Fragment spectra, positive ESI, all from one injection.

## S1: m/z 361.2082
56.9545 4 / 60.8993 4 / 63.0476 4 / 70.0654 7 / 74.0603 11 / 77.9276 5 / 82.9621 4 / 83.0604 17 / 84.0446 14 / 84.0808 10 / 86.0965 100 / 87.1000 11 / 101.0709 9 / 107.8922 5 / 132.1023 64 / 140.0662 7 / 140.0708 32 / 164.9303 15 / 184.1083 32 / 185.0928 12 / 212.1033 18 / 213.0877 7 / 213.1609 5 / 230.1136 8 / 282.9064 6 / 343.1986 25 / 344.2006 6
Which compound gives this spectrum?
Likely formula C15H28N4O6 ([M+H]+, ion C15H29N4O6+). It comes off at 48 s.
Assigned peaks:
70.0654: C4H8N+
74.0603: C3H8NO+
83.0604: C4H7N2+
84.0446: C4H6NO+
84.0808: C5H10N+
86.0965: C5H12N+
101.0709: C4H9N2O+
132.1023: C6H14NO2+
140.0708: C7H10NO2+
184.1083: C8H14N3O2+ loss of C7H15NO4
185.0928: C8H13N2O3+ loss of C7H16N2O3
212.1033: C9H14N3O3+ loss of C6H15NO3
213.0877: C9H13N2O4+ loss of C6H16N2O2
213.1609: C11H21N2O2+ loss of C4H8N2O4
230.1136: C9H16N3O4+ loss of C6H13NO2
343.1986: C15H27N4O5+ loss of H2O

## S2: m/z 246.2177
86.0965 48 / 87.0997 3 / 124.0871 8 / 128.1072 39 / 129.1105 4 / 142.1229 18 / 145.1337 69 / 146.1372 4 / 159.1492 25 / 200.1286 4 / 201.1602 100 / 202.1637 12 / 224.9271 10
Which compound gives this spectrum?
Composition C12H28N3O2+; not identified further. It comes off at 81 s.
Assigned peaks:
86.0965: C5H12N+ loss of C7H16N2O2
124.0871: C6H10N3+ loss of C6H18O2
128.1072: C7H14NO+ loss of C5H14N2O
142.1229: C8H16NO+ loss of C4H12N2O
145.1337: C7H17N2O+ loss of C5H11NO
159.1492: C8H19N2O+ loss of C4H9NO
201.1602: C10H21N2O2+ loss of C2H7N

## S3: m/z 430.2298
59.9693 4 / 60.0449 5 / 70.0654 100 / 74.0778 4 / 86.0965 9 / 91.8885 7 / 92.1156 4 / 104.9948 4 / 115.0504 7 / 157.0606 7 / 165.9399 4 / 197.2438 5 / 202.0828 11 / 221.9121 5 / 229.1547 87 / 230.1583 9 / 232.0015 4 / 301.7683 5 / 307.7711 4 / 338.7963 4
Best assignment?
Likely formula C18H31N5O7 ([M+H]+, ion C18H32N5O7+). It comes off at 96 s.
Assigned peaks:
60.0449: C2H6NO+
70.0654: C4H8N+
86.0965: C5H12N+
115.0504: C4H7N2O2+
157.0606: C6H9N2O3+
202.0828: C7H12N3O4+
229.1547: C11H21N2O3+

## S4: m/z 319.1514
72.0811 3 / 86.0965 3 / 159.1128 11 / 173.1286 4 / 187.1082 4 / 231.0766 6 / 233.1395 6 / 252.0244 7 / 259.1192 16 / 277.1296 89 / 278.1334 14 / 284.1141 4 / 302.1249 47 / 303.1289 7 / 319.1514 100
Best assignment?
Ion formula probably C14H19N6O3+. It comes off at 119 s.
Assigned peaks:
159.1128: C7H15N2O2+ loss of C7H4N4O
187.1082: C8H15N2O3+ loss of C6H4N4
231.0766: C12H11N2O3+ loss of C2H8N4
233.1395: C12H17N4O+ loss of C2H2N2O2
259.1192: C13H15N4O2+ loss of CH4N2O
277.1296: C13H17N4O3+ loss of CH2N2
302.1249: C14H16N5O3+ loss of NH3
319.1514: C14H19N6O3+ (precursor)

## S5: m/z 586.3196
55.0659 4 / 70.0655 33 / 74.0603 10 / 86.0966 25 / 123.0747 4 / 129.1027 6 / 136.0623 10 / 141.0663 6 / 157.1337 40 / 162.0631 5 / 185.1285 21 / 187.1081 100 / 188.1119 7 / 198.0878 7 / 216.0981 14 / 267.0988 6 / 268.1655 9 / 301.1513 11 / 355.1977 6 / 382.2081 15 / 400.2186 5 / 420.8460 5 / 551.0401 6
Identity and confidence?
Likely formula C25H43N7O9 ([M+H]+, ion C25H44N7O9+). Class: Polypeptides. It comes off at 120 s.
Assigned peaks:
70.0655: C4H8N+
74.0603: C3H8NO+
86.0966: C5H12N+
129.1027: C6H13N2O+
136.0623: C5H6N5+
141.0663: C6H9N2O2+
157.1337: C8H17N2O+
185.1285: C9H17N2O2+
187.1081: C8H15N2O3+
198.0878: C8H12N3O3+
216.0981: C8H14N3O4+
268.1655: C13H22N3O3+
301.1513: C12H21N4O5+
400.2186: C17H30N5O6+ loss of C8H14N2O3

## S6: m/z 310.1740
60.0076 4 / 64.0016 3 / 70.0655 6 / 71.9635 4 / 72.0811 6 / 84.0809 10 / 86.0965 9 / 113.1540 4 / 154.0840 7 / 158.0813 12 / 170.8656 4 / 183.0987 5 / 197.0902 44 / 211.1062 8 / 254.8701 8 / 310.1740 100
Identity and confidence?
Likely formula C13H25N3O4 ([M+Na]+, ion C13H25N3NaO4+). It comes off at 128 s.
Assigned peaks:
60.0076: CH2NO2+
70.0655: C4H8N+
72.0811: C4H10N+
84.0809: C5H10N+
86.0965: C5H12N+
154.0840: C6H13NNaO2+ loss of C7H12N2O2
158.0813: C7H12NO3+ loss of C6H13N2NaO
183.0987: C8H16NaO3+ loss of C5H9N3O
197.0902: C7H14N2NaO3+ loss of C6H11NO
211.1062: C8H16N2NaO3+ loss of C5H9NO
310.1740: C13H25N3NaO4+ (precursor)

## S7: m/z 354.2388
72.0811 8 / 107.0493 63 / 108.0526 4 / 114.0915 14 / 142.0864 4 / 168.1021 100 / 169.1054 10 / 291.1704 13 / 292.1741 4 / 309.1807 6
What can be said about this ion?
Likely formula C18H28N2O4 ([M+NH4]+, ion C18H32N3O4+). Class: Carboxylic acids and derivatives. It comes off at 133 s.
Assigned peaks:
72.0811: C4H10N+
107.0493: C7H7O+
114.0915: C6H12NO+
142.0864: C7H12NO2+
168.1021: C9H14NO2+ loss of C9H18N2O2
291.1704: C16H23N2O3+ loss of C2H9NO
309.1807: C16H25N2O4+ loss of C2H7N

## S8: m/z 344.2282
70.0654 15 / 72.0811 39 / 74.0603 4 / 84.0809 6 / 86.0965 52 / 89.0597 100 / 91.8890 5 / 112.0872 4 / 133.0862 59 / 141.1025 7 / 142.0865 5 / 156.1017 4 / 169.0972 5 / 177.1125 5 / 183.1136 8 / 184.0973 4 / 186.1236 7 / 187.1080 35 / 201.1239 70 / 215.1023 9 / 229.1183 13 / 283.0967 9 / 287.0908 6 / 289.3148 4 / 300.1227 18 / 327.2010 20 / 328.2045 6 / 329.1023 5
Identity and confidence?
Composition C14H34NO8+; not identified further. Class: Organooxygen compounds. It comes off at 134 s.
Assigned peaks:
89.0597: C4H9O2+
133.0862: C6H13O3+
156.1017: C8H14NO2+ loss of C6H20O6
177.1125: C8H17O4+ loss of C6H17NO4
184.0973: C9H14NO3+ loss of C5H20O5
327.2010: C14H31O8+ loss of NH3

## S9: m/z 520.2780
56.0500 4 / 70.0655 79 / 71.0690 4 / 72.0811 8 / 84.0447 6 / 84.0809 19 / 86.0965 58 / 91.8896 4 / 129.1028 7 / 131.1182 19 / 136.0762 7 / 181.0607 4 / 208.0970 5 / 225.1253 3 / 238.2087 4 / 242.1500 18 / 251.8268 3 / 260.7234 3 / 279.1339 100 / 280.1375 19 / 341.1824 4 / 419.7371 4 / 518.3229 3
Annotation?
Likely formula C25H37N5O7 ([M+H]+, ion C25H38N5O7+). It comes off at 138 s.
Possible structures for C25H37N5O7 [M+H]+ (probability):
CC(C)CC(N)C(=O)NC(CCC(N)=O)C(=O)N1CCCC1C(=O)NC(Cc1ccc(O)cc1)C(=O)O (in silico): 0.17
other: 0.83
Assigned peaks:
70.0655: C4H8N+
72.0811: C4H10N+
84.0447: C4H6NO+
84.0809: C5H10N+
86.0965: C5H12N+
129.1028: C6H13N2O+
131.1182: C6H15N2O+
136.0762: C8H10NO+
208.0970: C11H14NO3+
242.1500: C11H20N3O3+
279.1339: C14H19N2O4+

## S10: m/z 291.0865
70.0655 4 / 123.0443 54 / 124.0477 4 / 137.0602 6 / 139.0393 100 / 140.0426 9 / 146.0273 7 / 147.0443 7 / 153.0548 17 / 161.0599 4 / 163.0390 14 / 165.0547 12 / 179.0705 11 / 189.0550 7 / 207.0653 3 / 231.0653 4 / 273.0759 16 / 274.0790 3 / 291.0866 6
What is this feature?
C15H14O6, [M+H]+: epicatechin or an isomer (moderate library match). Oc1cc(O)c2c(c1)OC(c1ccc(O)c(O)c1)C(O)C2 Ambiguous: 3`,4,4`,5,7-Pentahydroxyflavan (Oc1cc(O)c2c(c1)OC(c1ccc(O)c(O)c1)CC2O) fits too. It comes off at 140 s.
Assigned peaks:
123.0443: C7H7O2+ loss of C8H8O4
139.0393: C7H7O3+ loss of C8H8O3
147.0443: C9H7O2+ loss of C6H8O4
161.0599: C10H9O2+ loss of C5H6O4
163.0390: C9H7O3+ loss of C6H8O3
165.0547: C9H9O3+ loss of C6H6O3
179.0705: C10H11O3+ loss of C5H4O3
189.0550: C11H9O3+ loss of C4H6O3
207.0653: C11H11O4+ loss of C4H4O2
291.0866: C15H15O6+ (precursor)

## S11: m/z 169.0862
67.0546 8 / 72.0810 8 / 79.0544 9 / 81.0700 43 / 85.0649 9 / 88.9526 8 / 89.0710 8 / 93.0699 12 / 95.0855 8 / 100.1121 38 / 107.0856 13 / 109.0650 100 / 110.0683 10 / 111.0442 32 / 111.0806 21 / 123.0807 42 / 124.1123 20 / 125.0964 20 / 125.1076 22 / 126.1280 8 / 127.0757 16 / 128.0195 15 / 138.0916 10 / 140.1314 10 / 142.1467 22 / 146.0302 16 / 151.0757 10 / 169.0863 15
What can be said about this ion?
Likely formula C9H12O3 ([M+H]+, ion C9H13O3+). It comes off at 141 s.
Possible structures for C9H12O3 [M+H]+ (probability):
3-methyl-2-(3-oxobutyl)-2H-furan-5-one, CC(=O)CCC1OC(=O)C=C1C: 0.08
CC(=O)CCC1=C(C)COC1=O (in silico): 0.04
other: 0.88
Assigned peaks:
67.0546: C5H7+ loss of C4H6O3
79.0544: C6H7+ loss of C3H6O3
81.0700: C6H9+ loss of C3H4O3
85.0649: C5H9O+ loss of C4H4O2
93.0699: C7H9+ loss of C2H4O3
95.0855: C7H11+ loss of C2H2O3
107.0856: C8H11+ loss of CH2O3
109.0650: C7H9O+ loss of C2H4O2
111.0442: C6H7O2+ loss of C3H6O
111.0806: C7H11O+ loss of C2H2O2
123.0807: C8H11O+ loss of CH2O2
125.0964: C8H13O+ loss of CO2
127.0757: C7H11O2+ loss of C2H2O
151.0757: C9H11O2+ loss of H2O
169.0863: C9H13O3+ (precursor)

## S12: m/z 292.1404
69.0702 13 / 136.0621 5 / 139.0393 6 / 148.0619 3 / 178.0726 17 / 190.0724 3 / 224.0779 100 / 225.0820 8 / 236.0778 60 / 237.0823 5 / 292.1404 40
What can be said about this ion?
Ion C13H18N5O3+; neutral C13H17N5O3, RDBE 8; structure open. It comes off at 143 s.
Assigned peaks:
69.0702: C5H9+
136.0621: C5H6N5+ loss of C8H12O3
139.0393: C7H7O3+ loss of C6H11N5
178.0726: C7H8N5O+ loss of C6H10O2
224.0779: C8H10N5O3+ loss of C5H8
236.0778: C9H10N5O3+ loss of C4H8
292.1404: C13H18N5O3+ (precursor)

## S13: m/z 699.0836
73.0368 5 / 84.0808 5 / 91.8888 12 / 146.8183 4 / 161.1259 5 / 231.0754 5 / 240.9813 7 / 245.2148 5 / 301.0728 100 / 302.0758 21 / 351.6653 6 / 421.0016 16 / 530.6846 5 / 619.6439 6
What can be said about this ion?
No annotation. It comes off at 144 s.

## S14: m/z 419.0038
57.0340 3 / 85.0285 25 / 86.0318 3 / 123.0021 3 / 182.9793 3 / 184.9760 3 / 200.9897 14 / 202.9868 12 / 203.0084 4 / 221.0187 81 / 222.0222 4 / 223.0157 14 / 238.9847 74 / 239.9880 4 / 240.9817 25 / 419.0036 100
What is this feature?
[M+Na]+ of C12H19Cl3O8. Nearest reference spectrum Sucralose, OCC1OC(OC2(CCl)OC(CCl)C(O)C2O)C(O)C(O)C1Cl; the fit is partial, so an isomer is as likely. It comes off at 144 s.
Assigned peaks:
85.0285: C4H5O2+
203.0084: C6H9ClNaO4+
221.0187: C6H11ClNaO5+ loss of C6H8Cl2O3
238.9847: C6H10Cl2NaO4+ loss of C6H9ClO4
419.0036: C12H19Cl3NaO8+ (precursor)

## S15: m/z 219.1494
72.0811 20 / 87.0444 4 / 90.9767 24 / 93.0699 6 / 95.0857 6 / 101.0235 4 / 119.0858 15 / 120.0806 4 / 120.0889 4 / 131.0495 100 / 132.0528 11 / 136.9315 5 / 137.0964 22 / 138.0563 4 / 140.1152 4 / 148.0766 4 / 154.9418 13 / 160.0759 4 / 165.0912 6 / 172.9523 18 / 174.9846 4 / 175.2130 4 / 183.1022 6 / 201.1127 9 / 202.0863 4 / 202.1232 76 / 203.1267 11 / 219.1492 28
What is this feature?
Likely formula C13H18N2O ([M+H]+, ion C13H19N2O+). It comes off at 149 s.
Possible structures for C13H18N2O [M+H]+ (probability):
Cinnamoyl putrescin, NCCCCNC(=O)C=Cc1ccccc1: 0.23
N'-(1-benzofuran-3-ylmethyl)butane-1,4-diamine, NCCCCNCc1coc2ccccc12: 0.03
other: 0.74
Assigned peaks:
72.0811: C4H10N+ loss of C9H9NO
93.0699: C7H9+ loss of C6H10N2O
95.0857: C7H11+ loss of C6H8N2O
119.0858: C9H11+ loss of C4H8N2O
120.0806: C8H10N+ loss of C5H9NO
131.0495: C9H7O+ loss of C4H12N2
137.0964: C9H13O+ loss of C4H6N2
160.0759: C10H10NO+ loss of C3H9N
202.1232: C13H16NO+ loss of NH3
219.1492: C13H19N2O+ (precursor)

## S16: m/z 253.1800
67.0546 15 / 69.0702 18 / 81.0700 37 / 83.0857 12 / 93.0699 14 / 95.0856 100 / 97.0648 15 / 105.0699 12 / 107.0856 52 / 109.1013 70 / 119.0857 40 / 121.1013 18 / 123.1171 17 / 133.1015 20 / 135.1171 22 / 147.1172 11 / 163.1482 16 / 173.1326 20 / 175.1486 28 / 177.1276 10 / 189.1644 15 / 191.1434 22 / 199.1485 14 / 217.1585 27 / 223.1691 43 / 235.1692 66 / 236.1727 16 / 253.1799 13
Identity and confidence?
Composition C15H25O3+; not identified further. It comes off at 152 s.
Assigned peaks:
67.0546: C5H7+ loss of C10H18O3
69.0702: C5H9+ loss of C10H16O3
81.0700: C6H9+ loss of C9H16O3
83.0857: C6H11+ loss of C9H14O3
93.0699: C7H9+ loss of C8H16O3
95.0856: C7H11+ loss of C8H14O3
97.0648: C6H9O+ loss of C9H16O2
105.0699: C8H9+ loss of C7H16O3
107.0856: C8H11+ loss of C7H14O3
109.1013: C8H13+ loss of C7H12O3
119.0857: C9H11+ loss of C6H14O3
121.1013: C9H13+ loss of C6H12O3
123.1171: C9H15+ loss of C6H10O3
133.1015: C10H13+ loss of C5H12O3
135.1171: C10H15+ loss of C5H10O3
147.1172: C11H15+ loss of C4H10O3
163.1482: C12H19+ loss of C3H6O3
173.1326: C13H17+ loss of C2H8O3
175.1486: C13H19+ loss of C2H6O3
177.1276: C12H17O+ loss of C3H8O2
189.1644: C14H21+ loss of CH2O2 + H2O
191.1434: C13H19O+ loss of C2H6O2
199.1485: C15H19+ loss of 3 H2O
217.1585: C15H21O+ loss of 2 H2O
223.1691: C14H23O2+ loss of CH2O
235.1692: C15H23O2+ loss of H2O
253.1799: C15H25O3+ (precursor)

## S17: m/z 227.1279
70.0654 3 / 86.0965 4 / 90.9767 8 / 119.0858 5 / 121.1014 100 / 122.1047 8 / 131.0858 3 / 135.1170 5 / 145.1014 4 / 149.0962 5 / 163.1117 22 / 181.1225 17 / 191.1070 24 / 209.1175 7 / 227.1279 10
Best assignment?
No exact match. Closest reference: 2-Methyl-3-methoxy-4-phenylbutyric acid, COC(Cc1ccccc1)C(C)C(=O)O ([M+H]+ 209.1172), shifted by +18.0106 (+H2O). Ion formula C12H19O4+. The scaffold is a hypothesis. It comes off at 155 s.
Assigned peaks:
119.0858: C9H11+ loss of C3H8O4
121.1014: C9H13+ loss of C3H6O4
131.0858: C10H11+ loss of C2H8O4
135.1170: C10H15+ loss of C2H4O4
145.1014: C11H13+ loss of CH6O4
149.0962: C10H13O+ loss of C2H6O3
163.1117: C11H15O+ loss of CH2O2 + H2O
181.1225: C11H17O2+ loss of CH2O2
191.1070: C12H15O2+ loss of 2 H2O
209.1175: C12H17O3+ loss of H2O
227.1279: C12H19O4+ (precursor)

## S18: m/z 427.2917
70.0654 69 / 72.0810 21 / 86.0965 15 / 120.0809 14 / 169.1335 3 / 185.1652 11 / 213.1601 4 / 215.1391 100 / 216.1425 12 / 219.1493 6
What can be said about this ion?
Likely formula C21H38N4O5 ([M+H]+, ion C21H39N4O5+). Class: Polypeptides. It comes off at 156 s.
Possible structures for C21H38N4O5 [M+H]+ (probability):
CC(C)CC(NC(=O)C(N)C(C)C)C(=O)N1CCCC1C(=O)NC(C(=O)O)C(C)C: 0.15
CCC(C)C(NC(=O)C(N)C(C)C)C(=O)N1CCCC1C(=O)NC(C(=O)O)C(C)C (in silico): 0.07
other: 0.78
Assigned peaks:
70.0654: C4H8N+
72.0810: C4H10N+
86.0965: C5H12N+
120.0809: C8H10N+
185.1652: C10H21N2O+
215.1391: C10H19N2O3+
219.1493: C13H19N2O+

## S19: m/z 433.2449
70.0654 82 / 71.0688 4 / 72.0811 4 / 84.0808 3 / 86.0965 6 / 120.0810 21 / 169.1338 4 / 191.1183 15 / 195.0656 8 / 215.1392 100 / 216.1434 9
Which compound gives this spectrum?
Likely formula C22H32N4O5 ([M+H]+, ion C22H33N4O5+). Class: Polypeptides. It comes off at 162 s.
Possible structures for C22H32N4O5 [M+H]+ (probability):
CC(N)C(=O)NC(Cc1ccccc1)C(=O)N1CCCC1C(=O)NC(C(=O)O)C(C)C (in silico): 0.05
CC(NC(=O)C(N)Cc1ccccc1)C(=O)N1CCCC1C(=O)NC(C(=O)O)C(C)C (in silico): 0.05
other: 0.90
Assigned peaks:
70.0654: C4H8N+
86.0965: C5H12N+
120.0810: C8H10N+
191.1183: C11H15N2O+
195.0656: C10H11O4+
215.1392: C10H19N2O3+

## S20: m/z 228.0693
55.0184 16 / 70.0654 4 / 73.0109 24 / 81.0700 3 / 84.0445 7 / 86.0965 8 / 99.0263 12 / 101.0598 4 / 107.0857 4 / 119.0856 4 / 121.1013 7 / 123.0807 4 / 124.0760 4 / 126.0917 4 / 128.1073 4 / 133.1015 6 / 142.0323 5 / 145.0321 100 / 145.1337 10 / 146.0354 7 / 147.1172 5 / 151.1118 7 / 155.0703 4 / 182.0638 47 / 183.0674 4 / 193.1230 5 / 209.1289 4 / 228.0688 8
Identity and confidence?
Composition C10H14NO3S+; not identified further. It comes off at 163 s.
Possible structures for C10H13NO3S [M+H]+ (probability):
C=CCSCC(NC(=O)C#CC)C(=O)O (in silico): 0.13
other: 0.87
Assigned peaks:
55.0184: C3H3O+ loss of C7H11NO2S
73.0109: C3H5S+ loss of C7H9NO3
84.0445: C4H6NO+ loss of C6H8O2S
99.0263: C5H7S+ loss of C5H7NO3
107.0857: C8H11+ loss of C2H3NO3S
119.0856: C9H11+ loss of CH3NO3S
121.1013: C9H13+ loss of CHNO3S
123.0807: C8H11O+ loss of C2H3NO2S
124.0760: C7H10NO+ loss of C3H4O2S
133.1015: C10H13+ loss of HNO3S
142.0323: C6H8NOS+ loss of C4H6O2
145.0321: C6H9O2S+ loss of C4H5NO
182.0638: C9H12NOS+ loss of CH2O2
228.0688: C10H14NO3S+ (precursor)

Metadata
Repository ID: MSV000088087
